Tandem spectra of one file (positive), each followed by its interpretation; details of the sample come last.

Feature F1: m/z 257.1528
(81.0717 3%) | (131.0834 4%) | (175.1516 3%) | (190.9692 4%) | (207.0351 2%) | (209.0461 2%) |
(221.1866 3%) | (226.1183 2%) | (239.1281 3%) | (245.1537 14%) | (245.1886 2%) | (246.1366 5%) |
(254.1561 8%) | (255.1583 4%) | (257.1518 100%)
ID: Unknown. Eluted at 7.8 min.

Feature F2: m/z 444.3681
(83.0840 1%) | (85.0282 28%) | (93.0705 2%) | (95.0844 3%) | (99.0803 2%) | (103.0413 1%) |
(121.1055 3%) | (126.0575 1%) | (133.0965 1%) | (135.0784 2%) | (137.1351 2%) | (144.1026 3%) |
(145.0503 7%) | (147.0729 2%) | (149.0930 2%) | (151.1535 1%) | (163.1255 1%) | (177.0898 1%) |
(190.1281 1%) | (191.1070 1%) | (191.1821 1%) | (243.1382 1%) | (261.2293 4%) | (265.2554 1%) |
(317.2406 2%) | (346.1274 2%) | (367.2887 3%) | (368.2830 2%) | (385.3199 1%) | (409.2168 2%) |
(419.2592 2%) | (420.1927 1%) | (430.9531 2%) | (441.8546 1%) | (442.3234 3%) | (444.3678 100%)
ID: CAR 18:0;O, C25H49NO5, [M+H]+; acylcarnitine by its class-specific fragments. The places of the oxygens and of any double bond are not determined. Eluted at 7.9 min.
Peak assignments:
85.0282 C4H5O2+
93.0705 C7H9+
95.0844 C7H11+
99.0803 C6H11O+
144.1026 C7H14NO2+
145.0503 C6H9O4+
177.0898 C11H13O2+
191.1070 C12H15O2+
265.2554 C18H33O+ (loss of C7H17NO4)
367.2887 C22H39O4+ (loss of C3H11NO)
444.3678 C25H50NO5+ precursor

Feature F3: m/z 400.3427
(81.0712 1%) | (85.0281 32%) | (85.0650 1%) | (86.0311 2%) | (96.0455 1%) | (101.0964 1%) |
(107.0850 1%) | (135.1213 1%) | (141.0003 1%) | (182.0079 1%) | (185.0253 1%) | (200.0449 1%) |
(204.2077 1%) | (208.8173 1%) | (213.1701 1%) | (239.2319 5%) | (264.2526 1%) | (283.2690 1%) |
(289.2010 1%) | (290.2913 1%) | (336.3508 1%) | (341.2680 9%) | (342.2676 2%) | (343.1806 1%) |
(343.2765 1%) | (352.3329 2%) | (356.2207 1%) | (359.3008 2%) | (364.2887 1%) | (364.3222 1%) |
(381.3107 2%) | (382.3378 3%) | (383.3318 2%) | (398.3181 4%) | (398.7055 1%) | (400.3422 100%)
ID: The ion is C23H46NO4+. Class: Fatty Acyls. Eluted at 7.9 min.
Peak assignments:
85.0281 C4H5O2+
341.2680 C20H37O4+ (loss of C3H9N)
342.2676 C19H36NO4+ (loss of C4H10)
364.3222 C23H42NO2+ (loss of 2 H2O)
400.3422 C23H46NO4+ precursor

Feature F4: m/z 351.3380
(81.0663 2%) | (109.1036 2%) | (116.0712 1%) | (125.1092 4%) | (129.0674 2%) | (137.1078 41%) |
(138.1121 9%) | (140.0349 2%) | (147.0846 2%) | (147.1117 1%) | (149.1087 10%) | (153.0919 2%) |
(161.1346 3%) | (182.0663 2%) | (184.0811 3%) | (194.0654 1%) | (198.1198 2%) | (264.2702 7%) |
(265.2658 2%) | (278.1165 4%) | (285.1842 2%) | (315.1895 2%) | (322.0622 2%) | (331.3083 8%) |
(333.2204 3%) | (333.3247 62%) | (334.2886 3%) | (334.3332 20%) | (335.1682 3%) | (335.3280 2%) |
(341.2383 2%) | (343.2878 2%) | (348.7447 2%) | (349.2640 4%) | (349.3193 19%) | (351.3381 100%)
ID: Likely formula C22H42N2O ([M+H]+, ion C22H43N2O+). Eluted at 7.9 min.
Peak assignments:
125.1092 C7H13N2+
137.1078 C8H13N2+
149.1087 C9H13N2+
264.2702 C18H34N+ (loss of C4H9NO)
333.3247 C22H41N2+ (loss of H2O)
351.3381 C22H43N2O+ precursor

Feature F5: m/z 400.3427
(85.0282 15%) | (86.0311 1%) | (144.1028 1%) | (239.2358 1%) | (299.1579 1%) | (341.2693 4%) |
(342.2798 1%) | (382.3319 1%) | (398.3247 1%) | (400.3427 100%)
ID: [M+H]+ of CAR 16:0, C23H45NO4 (rule-based lipid annotation). Eluted at 8.0 min.
Peak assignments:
85.0282 C4H5O2+
144.1028 C7H14NO2+
239.2358 C16H31O+ (loss of C7H15NO3)
341.2693 C20H37O4+ (loss of C3H9N)
382.3319 C23H44NO3+ (loss of H2O)
400.3427 C23H46NO4+ precursor

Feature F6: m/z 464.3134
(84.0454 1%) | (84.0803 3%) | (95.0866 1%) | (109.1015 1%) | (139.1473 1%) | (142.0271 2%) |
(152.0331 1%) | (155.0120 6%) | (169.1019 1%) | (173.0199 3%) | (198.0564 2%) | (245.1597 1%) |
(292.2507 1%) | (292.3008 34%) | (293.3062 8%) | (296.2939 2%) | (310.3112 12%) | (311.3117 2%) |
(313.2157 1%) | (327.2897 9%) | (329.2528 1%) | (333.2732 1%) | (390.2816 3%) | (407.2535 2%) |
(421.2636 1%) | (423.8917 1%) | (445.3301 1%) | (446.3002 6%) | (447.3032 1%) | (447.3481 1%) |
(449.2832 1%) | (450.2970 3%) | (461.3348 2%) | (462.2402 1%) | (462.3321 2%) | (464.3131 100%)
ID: Likely formula C23H46NO6P ([M+H]+, ion C23H47NO6P+). Eluted at 8.0 min.
Peak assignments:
84.0454 C4H6NO+
84.0803 C5H10N+
142.0271 C2H9NO4P+
173.0199 C3H10O6P+
292.3008 C20H38N+ (loss of C3H9O6P)
296.2939 C19H38NO+ (loss of C4H9O5P)
310.3112 C20H40NO+ (loss of C3H7O5P)
327.2897 C20H39O3+ (loss of C3H8NO3P)
390.2816 C20H41NO4P+ (loss of C3H6O2)
407.2535 C20H40O6P+ (loss of C3H7N)
446.3002 C23H45NO5P+ (loss of H2O)
450.2970 C22H45NO6P+ (loss of CH2)
464.3131 C23H47NO6P+ precursor
Candidates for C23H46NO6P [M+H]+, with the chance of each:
CCCCCC=CCC=CCCCCCCCCNCCOP(=O)(O)OCC(O)CO (in silico): 14%
something else: 86%

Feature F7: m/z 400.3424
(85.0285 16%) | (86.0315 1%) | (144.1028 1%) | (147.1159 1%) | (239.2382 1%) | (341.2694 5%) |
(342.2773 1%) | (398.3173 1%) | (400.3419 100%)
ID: Lipid: CAR 16:0 (C23H45NO4, [M+H]+). Eluted at 8.0 min.
Peak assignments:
85.0285 C4H5O2+
144.1028 C7H14NO2+
239.2382 C16H31O+ (loss of C7H15NO3)
341.2694 C20H37O4+ (loss of C3H9N)
400.3419 C23H46NO4+ precursor

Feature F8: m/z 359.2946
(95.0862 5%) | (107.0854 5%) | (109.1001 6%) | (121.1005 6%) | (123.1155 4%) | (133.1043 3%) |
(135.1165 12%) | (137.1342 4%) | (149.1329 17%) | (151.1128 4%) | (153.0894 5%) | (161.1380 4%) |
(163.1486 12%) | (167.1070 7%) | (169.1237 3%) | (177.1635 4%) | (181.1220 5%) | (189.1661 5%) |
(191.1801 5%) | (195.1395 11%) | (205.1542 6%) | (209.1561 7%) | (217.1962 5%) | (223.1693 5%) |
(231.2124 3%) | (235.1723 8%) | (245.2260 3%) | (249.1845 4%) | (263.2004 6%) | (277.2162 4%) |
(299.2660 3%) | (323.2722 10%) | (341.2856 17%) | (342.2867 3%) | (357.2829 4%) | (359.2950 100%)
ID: The ion is C24H39O2+. Eluted at 8.0 min.
Peak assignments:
95.0862 C7H11+
107.0854 C8H11+
109.1001 C8H13+
121.1005 C9H13+
123.1155 C9H15+
135.1165 C10H15+
137.1342 C10H17+
149.1329 C11H17+
151.1128 C10H15O+
163.1486 C12H19+ (loss of C12H20O2)
167.1070 C10H15O2+ (loss of C14H24)
169.1237 C10H17O2+ (loss of C14H22)
177.1635 C13H21+ (loss of C11H18O2)
181.1220 C11H17O2+ (loss of C13H22)
189.1661 C14H21+ (loss of C10H18O2)
191.1801 C14H23+ (loss of C10H16O2)
195.1395 C12H19O2+ (loss of C12H20)
209.1561 C13H21O2+ (loss of C11H18)
217.1962 C16H25+ (loss of C8H14O2)
223.1693 C14H23O2+ (loss of C10H16)
231.2124 C17H27+ (loss of C7H12O2)
235.1723 C15H23O2+ (loss of C9H16)
245.2260 C18H29+ (loss of C6H10O2)
249.1845 C16H25O2+ (loss of C8H14)
263.2004 C17H27O2+ (loss of C7H12)
277.2162 C18H29O2+ (loss of C6H10)
323.2722 C24H35+ (loss of 2 H2O)
341.2856 C24H37O+ (loss of H2O)
359.2950 C24H39O2+ precursor

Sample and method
Species: Mus musculus
Acquired on: maXis
Preparation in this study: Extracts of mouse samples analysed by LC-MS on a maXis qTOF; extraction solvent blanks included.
Genotype: Cd8a knockout
Model: STAM
Project: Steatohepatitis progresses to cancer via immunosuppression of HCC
Keywords: HCC, NAFLD, NASH
Repository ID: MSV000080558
